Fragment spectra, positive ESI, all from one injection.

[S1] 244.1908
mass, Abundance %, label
81.0705, 12, C6H9+
83.0861, 10, C6H11+
95.0860, 8, C7H11+
97.1017, 7, C7H13+
107.0859, 8, C8H11+
121.1014, 7, C9H13+
163.1481, 16, C12H19+
180.1747, 35, C12H22N+
181.1587, 7, C12H21O+
181.1779, 5, 
198.1853, 6, C12H24NO+
208.1696, 14, C13H22NO+
226.1801, 100, C13H24NO2+
227.1835, 16, 
Ion C13H26NO3+, likely [M+H]+ of C13H25NO3; structure open. Class: Fatty Acyls. Observed at 3.8 min.
Structure candidates for C13H25NO3 [M+H]+, most likely first: 13-amino-13-oxotridecanoic acid, NC(=O)CCCCCCCCCCCC(=O)O (in silico), p=0.21; none of these, p=0.79

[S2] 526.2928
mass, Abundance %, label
67.0550, 25, C5H7+
79.0549, 23, C6H7+
81.0705, 18, C6H9+
91.0548, 24, C7H7+
93.0704, 24, C7H9+
95.0860, 13, C7H11+
105.0703, 15, C8H9+
107.0860, 10, C8H11+
117.0702, 9, C9H9+
119.0858, 14, C9H11+
131.0857, 12, C10H11+
133.1014, 10, C10H13+
385.2737, 100, 
386.2771, 32, 
lysophosphatidylethanolamine; LPE 22:6; C27H44NO7P; [M+H]+. The chain is known only by its carbons and double bonds. Observed at 5.0 min.

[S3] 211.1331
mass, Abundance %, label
55.0550, 8, C4H7+
67.0550, 13, C5H7+
81.0341, 14, C5H5O+
81.0706, 13, C6H9+
83.0861, 14, C6H11+
88.0762, 8, 
93.0704, 8, C7H9+
95.0497, 9, C6H7O+
95.0860, 14, C7H11+
105.0339, 51, C7H5O+
141.1387, 9, 
149.0598, 100, C9H9O2+
150.0633, 12, 
193.1227, 8, C12H17O2+
The ion is C12H19O3+. Observed at 4.1 min.

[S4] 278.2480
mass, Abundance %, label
67.0549, 65, C5H7+
80.9484, 77, 
81.0705, 100, C6H9+
90.9772, 31, 
93.0704, 31, C7H9+
95.0860, 95, C7H11+
107.0859, 37, C8H11+
109.1015, 56, C8H13+
121.1015, 35, C9H13+
123.1170, 33, C9H15+
135.1170, 27, C10H15+
164.9301, 30, 
219.0569, 35, 
261.2213, 33, C18H29O+
The ion is C18H32NO+. Observed at 4.9 min.

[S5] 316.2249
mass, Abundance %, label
67.0549, 5, C5H7+
81.0705, 6, C6H9+
95.0859, 6, C7H11+
97.1016, 3, C7H13+
105.0339, 2, C7H5O+
109.1013, 5, C8H13+
121.1014, 2, C9H13+
123.1169, 3, C9H15+
137.0957, 2, C9H13O+
137.1329, 2, C10H17+
149.0598, 14, C9H9O2+
150.0631, 13, 
263.2370, 2, C18H31O+
316.2245, 100, C18H31NNaO2+ precursor
The ion is C18H31NNaO2+. This ion alone may not settle the call. Observed at 5.1 min.

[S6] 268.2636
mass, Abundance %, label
55.0551, 18, C4H7+
57.0707, 32, C4H9+
60.0452, 24, C2H6NO+
69.0706, 56, C5H9+
80.9484, 16, 
81.0705, 16, C6H9+
83.0861, 40, C6H11+
85.1018, 15, C6H13+
95.0861, 20, C7H11+
97.1018, 29, C7H13+
109.1015, 14, C8H13+
111.1172, 22, C8H15+
226.2527, 32, C15H32N+
268.2635, 100, C17H34NO+ precursor
The ion is C17H34NO+. Observed at 4.6 min.
Structure candidates for C17H33NO [M+H]+, most likely first: N-[(E)-pentadec-2-enyl]acetamide, CCCCCCCCCCCCC=CCNC(C)=O, p=0.10; none of these, p=0.90

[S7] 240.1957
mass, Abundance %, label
55.0551, 16, C4H7+
67.0550, 34, C5H7+
69.0706, 15, C5H9+
81.0705, 64, C6H9+
83.0862, 23, C6H11+
93.0703, 15, C7H9+
95.0860, 100, C7H11+
97.1017, 16, C7H13+
107.0858, 20, C8H11+
109.1015, 28, C8H13+
121.1015, 38, C9H13+
135.1169, 15, C10H15+
187.1482, 21, C14H19+
223.1694, 18, C14H23O2+
The ion is C14H26NO2+. Observed at 4.2 min.

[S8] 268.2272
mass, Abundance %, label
57.0707, 27, C4H9+
67.0550, 19, C5H7+
69.0706, 26, C5H9+
71.0863, 100, C5H11+
81.0705, 32, C6H9+
83.0861, 19, C6H11+
95.0861, 31, C7H11+
99.0809, 63, C6H11O+
109.1016, 19, C8H13+
135.1170, 29, C10H15+
141.0911, 37, C8H13O2+
153.1274, 17, C10H17O+
251.2005, 72, C16H27O2+
268.2274, 18, C16H30NO2+ precursor
The ion is C16H30NO2+. Observed at 4.7 min.

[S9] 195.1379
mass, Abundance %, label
67.0550, 55, C5H7+
79.0548, 30, C6H7+
81.0705, 100, C6H9+
93.0704, 61, C7H9+
95.0860, 38, C7H11+
107.0860, 28, C8H11+
113.9640, 72, 
126.9721, 28, 
135.1167, 30, C10H15+
149.1326, 30, C11H17+
149.9617, 41, 
153.1386, 27, 
172.9778, 31, 
195.1380, 29, C12H19O2+ precursor
The ion is C12H19O2+. Observed at 3.9 min.

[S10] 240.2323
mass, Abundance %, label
69.0706, 45, C5H9+
71.0863, 38, C5H11+
81.0704, 38, C6H9+
83.0861, 42, C6H11+
91.8876, 26, 
95.0861, 41, C7H11+
97.1017, 29, C7H13+
100.1125, 33, C6H14N+
107.0859, 49, C8H11+
109.1015, 31, C8H13+
125.0963, 49, C8H13O+
159.9692, 34, 
198.2218, 44, C13H28N+
240.2323, 100, C15H30NO+ precursor
The ion is C15H30NO+. Observed at 4.2 min.

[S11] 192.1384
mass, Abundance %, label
72.0451, 3, 
100.0761, 5, C5H10NO+
109.0652, 2, 
110.0090, 2, 
119.0494, 100, C8H7O+
120.0527, 10, 
128.0195, 12, 
192.1383, 75, C12H18NO+ precursor
The ion is C12H18NO+. Observed at 4.0 min.

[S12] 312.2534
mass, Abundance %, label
57.0707, 51, C4H9+
67.0550, 16, C5H7+
81.0705, 28, C6H9+
83.0862, 14, C6H11+
93.0704, 15, C7H9+
95.0860, 19, C7H11+
109.1016, 19, C8H13+
127.1120, 24, C8H15O+
133.1012, 21, C10H13+
179.1431, 100, C12H19O+
277.2162, 86, C18H29O2+
278.2193, 18, 
294.2430, 26, C18H32NO2+
295.2271, 41, C18H31O3+
The ion is C18H34NO3+. Observed at 4.5 min.

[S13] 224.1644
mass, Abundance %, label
71.0499, 8, C4H7O+
97.1016, 12, C7H13+
107.0859, 27, C8H11+
113.9640, 20, 
125.0963, 50, C8H13O+
134.0966, 100, C9H12N+
135.0999, 9, 
141.9587, 17, 
143.1068, 76, C8H15O2+
149.1326, 10, C11H17+
155.9747, 9, 
159.9692, 9, 
188.1434, 17, C13H18N+
206.1540, 27, C13H20NO+
Ion C13H22NO2+, likely [M+H]+ of C13H21NO2; structure open. Observed at 3.8 min.

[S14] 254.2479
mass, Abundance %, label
55.0551, 17, C4H7+
57.0707, 18, C4H9+
60.0452, 19, C2H6NO+
69.0707, 29, C5H9+
81.0705, 23, C6H9+
83.0861, 30, C6H11+
95.0860, 43, C7H11+
107.0860, 15, C8H11+
109.1015, 34, C8H13+
121.1014, 20, C9H13+
135.1168, 16, C10H15+
212.2373, 31, C14H30N+
237.1850, 24, 
254.2480, 100, C16H32NO+ precursor
The ion is C16H32NO+. Observed at 4.5 min.

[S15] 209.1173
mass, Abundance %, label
67.0550, 6, C5H7+
79.0549, 9, C6H7+
81.0705, 11, C6H9+
93.0704, 22, C7H9+
95.0497, 7, C6H7O+
95.0861, 21, C7H11+
99.0445, 6, C5H7O2+
105.0339, 52, C7H5O+
107.0859, 18, C8H11+
121.1015, 8, C9H13+
135.1169, 28, C10H15+
145.1012, 21, C11H13+
149.0598, 100, C9H9O2+
163.1117, 26, C11H15O+
The ion is C12H17O3+. Observed at 3.5 min.

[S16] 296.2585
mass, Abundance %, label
57.0707, 100, C4H9+
67.0550, 41, C5H7+
81.0705, 55, C6H9+
83.0862, 37, C6H11+
95.0860, 71, C7H11+
107.0496, 62, C7H7O+
107.0859, 53, C8H11+
109.1015, 39, C8H13+
121.1014, 56, C9H13+
127.1119, 49, C8H15O+
135.1169, 60, C10H15+
163.0753, 42, 
233.2268, 35, C17H29+
279.2322, 53, C18H31O2+
The ion is C18H34NO2+. Observed at 4.2 min.

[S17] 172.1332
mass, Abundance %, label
67.0549, 56, C5H7+
72.0815, 8, 
86.0970, 9, 
95.0861, 8, C7H11+
100.1125, 85, 
101.1159, 8, 
109.1016, 100, C8H13+
110.1049, 12, 
128.1436, 16, 
142.1466, 25, 
148.9770, 10, 
149.9405, 7, 
150.0143, 8, 
155.1066, 21, C9H15O2+
The ion is C9H18NO2+. Observed at 4.7 min.

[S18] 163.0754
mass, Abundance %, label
57.0707, 2, 
62.9824, 4, 
82.0144, 3, 
89.0602, 4, 
95.0496, 2, 
100.0248, 16, 
105.0339, 100, C7H5O+
106.0373, 6, 
116.9664, 4, 
118.0352, 5, 
139.9822, 5, 
140.0300, 6, 
163.0754, 24, C10H11O2+ precursor
The ion is C10H11O2+. Possibly formed in the source. Observed at 4.1 min.

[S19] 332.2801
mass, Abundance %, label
67.0550, 51, C5H7+
69.0708, 48, C5H9+
81.0707, 46, C6H9+
85.1019, 53, C6H13+
95.0861, 84, C7H11+
107.0861, 42, C8H11+
113.0964, 63, C7H13O+
121.1016, 48, C9H13+
129.0912, 100, C7H13O2+
139.1119, 50, C9H15O+
149.0600, 49, 
277.2166, 50, 
295.2270, 56, 
296.2303, 91, 
Ion C18H38NO4+, likely [M+NH4]+ of C18H34O4; structure open. Observed at 4.1 min.

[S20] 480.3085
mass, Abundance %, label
55.0550, 5, C4H7+
57.0343, 5, C3H5O+
57.0707, 4, C4H9+
67.0550, 6, C5H7+
69.0706, 10, C5H9+
81.0705, 9, C6H9+
83.0861, 13, C6H11+
95.0861, 11, C7H11+
97.1016, 9, C7H13+
109.1016, 6, C8H13+
121.1013, 7, C9H13+
135.1171, 6, C10H15+
339.2893, 100, 
340.2928, 28, 
[M+H]+ of LPE 18:1, C23H46NO7P (rule-based lipid annotation). Observed at 5.3 min.

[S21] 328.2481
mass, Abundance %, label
67.0550, 32, C5H7+
71.0862, 18, C5H11+
95.0861, 18, C7H11+
109.1016, 82, C8H13+
137.0962, 20, C9H13O+
149.0598, 20, C9H9O2+
155.1067, 78, C9H15O2+
172.1333, 100, C9H18NO2+
173.1173, 70, C9H17O3+
209.1174, 48, 
275.2006, 26, C18H27O2+
292.2271, 32, C18H30NO2+
293.2113, 36, C18H29O3+
295.1905, 24, 
The ion is C18H34NO4+. Observed at 3.7 min.

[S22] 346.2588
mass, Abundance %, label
59.0500, 27, C3H7O+
105.0704, 24, C8H9+
107.0858, 41, C8H11+
109.1015, 30, C8H13+
125.0963, 28, C8H13O+
127.1119, 42, C8H15O+
155.1068, 43, C9H15O2+
175.1483, 35, C13H19+
193.1589, 65, 
211.1693, 96, C13H23O2+
275.2007, 38, C18H27O2+
293.2110, 54, 
311.2218, 100, C18H31O4+
312.2245, 23, 
Ion C18H36NO5+, likely [M+NH4]+ of C18H32O5; structure open. Observed at 3.6 min.

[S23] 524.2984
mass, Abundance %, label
57.0344, 5, C3H5O+
67.0550, 6, C5H7+
69.0706, 13, C5H9+
81.0705, 10, C6H9+
83.0862, 12, C6H11+
88.0399, 6, C3H6NO2+
95.0861, 12, C7H11+
97.1017, 8, C7H13+
109.1015, 8, C8H13+
121.1015, 8, C9H13+
135.1170, 6, C10H15+
184.0733, 6, C5H15NO4P+
339.2895, 100, C21H39O3+
340.2928, 26, 
The ion is C24H47NO9P+. Class: Glycerophospholipids. Observed at 5.3 min.

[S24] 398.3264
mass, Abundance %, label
57.0707, 2, 
60.0816, 15, C3H10N+
71.0862, 3, 
85.0290, 100, C4H5O2+
85.1018, 2, 
86.0324, 5, 
111.0447, 2, 
144.1018, 4, 
339.2528, 3, 
398.3264, 40, C23H44NO4+ precursor
acylcarnitine; CAR 16:1; C23H43NO4; [M+H]+. Observed at 5.1 min.

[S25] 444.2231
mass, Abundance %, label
59.0500, 16, C3H7O+
89.0603, 6, C4H9O2+
91.8887, 5, 
101.0238, 9, C4H5O3+
105.0340, 18, C7H5O+
145.0493, 7, C6H9O4+
149.0598, 100, C9H9O2+
159.0654, 18, C7H11O4+
163.0754, 51, C10H11O2+
193.0862, 7, C11H13O3+
216.0988, 7, 
247.1171, 7, 
267.3129, 5, 
352.1502, 5, 
Ion C21H34NO9+, likely [M+NH4]+ of C21H30O9; structure open. Observed at 4.2 min.

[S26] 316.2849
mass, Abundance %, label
55.0551, 33, C4H7+
57.0707, 69, C4H9+
67.0550, 48, C5H7+
69.0706, 76, C5H9+
71.0863, 48, C5H11+
81.0705, 100, C6H9+
83.0862, 72, C6H11+
95.0861, 99, C7H11+
97.1017, 70, C7H13+
109.1016, 62, C8H13+
123.1170, 36, C9H15+
133.1013, 29, C10H13+
245.2263, 52, C18H29+
263.2370, 45, C18H31O+
The ion is C18H38NO3+. Observed at 4.6 min.

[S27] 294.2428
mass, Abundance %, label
69.0706, 35, C5H9+
71.0862, 100, C5H11+
81.0705, 51, C6H9+
89.0603, 54, 
93.0704, 36, C7H9+
95.0860, 49, C7H11+
99.0810, 65, C6H11O+
121.1014, 43, C9H13+
135.1170, 42, C10H15+
151.0966, 34, 
151.1119, 40, C10H15O+
161.1324, 53, C12H17+
179.1431, 42, C12H19O+
277.2162, 55, C18H29O2+
The ion is C18H32NO2+. Observed at 5.1 min.

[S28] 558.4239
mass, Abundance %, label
57.0343, 8, C3H5O+
59.0500, 100, C3H7O+
89.0604, 3, 
117.0913, 24, C6H13O2+
175.1329, 11, C9H19O3+
233.1741, 4, 
269.1334, 3, 
281.3225, 3, 
504.3982, 3, 
Best structure, with high confidence: PPG (9), CC(O)COC(C)COC(C)COC(C)COC(C)COC(C)COC(C)COC(C)COC(C)CO (C27H56O10, [M+NH4]+). Class: Organooxygen compounds. Observed at 4.2 min.
Structure candidates for C27H56O10 [M+NH4]+, most likely first: PPG (9), CC(O)COC(C)COC(C)COC(C)COC(C)COC(C)COC(C)COC(C)COC(C)CO, p=0.97; none of these, p=0.03

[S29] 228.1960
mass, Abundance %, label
55.0550, 20, C4H7+
67.0549, 32, C5H7+
69.0706, 21, C5H9+
81.0705, 48, C6H9+
83.0861, 40, C6H11+
93.0704, 14, C7H9+
95.0860, 100, C7H11+
97.1016, 29, C7H13+
109.1015, 65, C8H13+
119.0858, 20, C9H11+
133.1013, 23, C10H13+
147.1169, 13, C11H15+
175.1482, 62, C13H19+
193.1588, 24, C13H21O+
The ion is C13H26NO2+. Class: Fatty Acyls. Observed at 4.2 min.

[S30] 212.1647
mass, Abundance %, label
67.0549, 59, C5H7+
79.0548, 22, C6H7+
81.0705, 89, C6H9+
83.0861, 22, C6H11+
93.0704, 67, C7H9+
95.0860, 24, C7H11+
107.0859, 36, C8H11+
121.1014, 32, C9H13+
133.1013, 19, C10H13+
135.1169, 33, C10H15+
149.1325, 100, C11H17+
159.1168, 37, C12H15+
177.1274, 26, C12H17O+
195.1380, 38, C12H19O2+
The ion is C12H22NO2+. Observed at 3.6 min.

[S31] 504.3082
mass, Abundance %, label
67.0550, 14, C5H7+
69.0706, 8, C5H9+
79.0547, 5, C6H7+
81.0705, 28, C6H9+
93.0705, 12, C7H9+
95.0859, 21, C7H11+
107.0859, 10, C8H11+
121.1020, 7, C9H13+
135.1168, 5, C10H15+
219.9739, 6, 
253.2617, 6, 
363.2890, 100, 
364.2933, 24, 
465.3799, 6, 
[M+H]+ of LPE 20:3, C25H46NO7P (rule-based lipid annotation). Double-bond position and branching are not determined. Observed at 5.2 min.

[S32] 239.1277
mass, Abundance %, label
57.0343, 5, C3H5O+
59.0499, 92, C3H7O+
60.0533, 4, 
105.0339, 100, C7H5O+
106.0372, 9, 
117.0912, 4, 
123.0442, 3, 
163.0754, 92, C10H11O2+
164.0788, 12, 
Ion C13H19O4+, likely [M+H]+ of C13H18O4; structure open. Class: Benzene and substituted derivatives. Observed at 3.9 min.
Structure candidates for C13H18O4 [M+H]+, most likely first: 1-(1-hydroxypropan-2-yloxy)propan-2-yl benzoate, CC(CO)OCC(C)OC(=O)c1ccccc1, p=0.05; 3-(3-hydroxypropoxy)propyl benzoate, O=C(OCCCOCCCO)c1ccccc1, p=0.04; 1-(2-hydroxypropoxy)propan-2-yl benzoate, CC(O)COCC(C)OC(=O)c1ccccc1, p=0.03; none of these, p=0.88

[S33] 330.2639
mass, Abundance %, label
67.0550, 100, C5H7+
69.0706, 47, C5H9+
81.0705, 96, C6H9+
83.0862, 33, C6H11+
93.0704, 54, C7H9+
95.0860, 65, C7H11+
107.0860, 41, C8H11+
109.1015, 81, C8H13+
121.1014, 43, C9H13+
135.1169, 41, C10H15+
139.1119, 35, C9H15O+
155.1067, 56, C9H15O2+
173.1174, 54, C9H17O3+
277.2161, 60, 
Ion C18H36NO4+, likely [M+NH4]+ of C18H32O4; structure open. Observed at 4.8 min.

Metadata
Source: Homo sapiens
Instrument: Q Exactive
Study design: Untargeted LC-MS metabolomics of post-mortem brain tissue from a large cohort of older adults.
Material: brain tissue
Title: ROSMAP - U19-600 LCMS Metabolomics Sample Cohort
